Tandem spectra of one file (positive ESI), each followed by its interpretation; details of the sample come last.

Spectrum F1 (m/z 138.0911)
strong (>30%): 109.0522 [C6H7NO+•] 110.0603 [C6H8NO+] 65.0387 [C5H5+] 138.0916 [C8H12NO+ (precursor)] 80.0492 [C5H6N+]
medium (5-30%): 92.0495 [C6H6N+] 56.9651 57.9351 53.0025 [C3HO+] 81.0575 62.0154 93.0700 [C7H9+]
weak (<5%): 111.0640 116.9715 95.0858 [C7H11+] 121.0277 50.0156 90.0476 108.0438 91.0668 69.0700 51.0234
-> Ion C8H12NO+, likely [M+H]+ of C8H11NO; structure open. Class: Phenol ethers. Observed at 14.8 min.
Ranked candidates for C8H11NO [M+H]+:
- o-phenetidine, CCOc1ccccc1N 50%
- p-phenetidine, CCOc1ccc(N)cc1 11%
- none of these 39%

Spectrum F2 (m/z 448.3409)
strong (>30%): 448.3411 [C27H46NO4+ (precursor)] 85.0284 [C4H5O2+] 67.0544 [C5H7+]
medium (5-30%): 60.0810 [C3H10N+] 79.0543 [C6H7+] 91.0541 [C7H7+] 55.0545 [C4H7+] 81.0696 [C6H9+] 69.0699 [C5H9+] 431.3535 95.0491 72.9469
weak (<5%): 404.0680 264.9094 331.7927 70.9609 86.9053 69.8841 71.0802
-> C27H45NO4, [M+H]+: CAR 20:4 or an isomer (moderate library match). Compound class: acylcarnitine. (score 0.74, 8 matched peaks). Observed at 14.8 min.

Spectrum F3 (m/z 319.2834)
strong (>30%): 89.0596 151.0963 [C6H15O4+] 57.0702 [C4H9+] 71.0857 [C5H11+]
medium (5-30%): 133.0857 85.1010 [C6H13+] 107.0696 [C4H11O3+] 250.0063 59.9304 269.2734
weak (<5%): 187.1827
-> Level 2: Triethylene Glycol Monododecyl Ether | C18H38O4 | [M+H]+ | CCCCCCCCCCCCOCCOCCOCCO Chain, branch and double-bond positions are not determined. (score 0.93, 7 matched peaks). Observed at 14.7 min.

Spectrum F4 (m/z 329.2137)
strong (>30%): 55.0181 [C3H3O+] 143.0161 [C6H7O2S+]
medium (5-30%): 184.0731 89.0055 [C3H5OS+] 115.0211 [C5H7OS+] 57.0702 [C4H9+] 86.0962 236.2372
weak (<5%): 98.9840 82.0651 124.9998 144.0196 71.0856 264.2691 56.0497
-> The ion is C18H33O3S+. This ion alone may not settle the call. Observed at 14.9 min.

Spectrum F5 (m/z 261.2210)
strong (>30%): 261.2212 [C18H29O+ (precursor)] 243.2103 [C18H27+] 67.0543 [C5H7+] 81.0698 [C6H9+] 95.0855 [C7H11+]
medium (5-30%): 93.0698 [C7H9+] 121.1013 [C9H13+] 107.0854 [C8H11+] 79.0542 [C6H7+] 51.0233 [C4H3+] 95.0491 [C6H7O+] 91.0542 [C7H7+] 69.0700 [C5H9+] 55.0545 [C4H7+] 131.0852 [C10H11+] 159.1170 [C12H15+] 53.0389 [C4H5+] 105.0699 [C8H9+] 65.0387 [C5H5+] 135.1169 [C10H15+] 173.1319 [C13H17+] 53.0025 [C3HO+] 149.1321 [C11H17+] 119.0854 [C9H11+] 109.1011 [C8H13+] 163.1483 [C12H19+] 244.2126 145.1006 [C11H13+] 161.1311 115.0542 [C9H7+]
weak (<5%): 133.1010 [C10H13+]
-> The ion is C18H29O+. Observed at 14.6 min.

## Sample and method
Source: Homo sapiens
Instrument: Q Exactive
Study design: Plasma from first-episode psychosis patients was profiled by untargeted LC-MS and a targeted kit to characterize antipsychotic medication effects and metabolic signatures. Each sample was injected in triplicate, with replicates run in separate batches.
Material: plasma
Clinical group: first episode psychosis
Data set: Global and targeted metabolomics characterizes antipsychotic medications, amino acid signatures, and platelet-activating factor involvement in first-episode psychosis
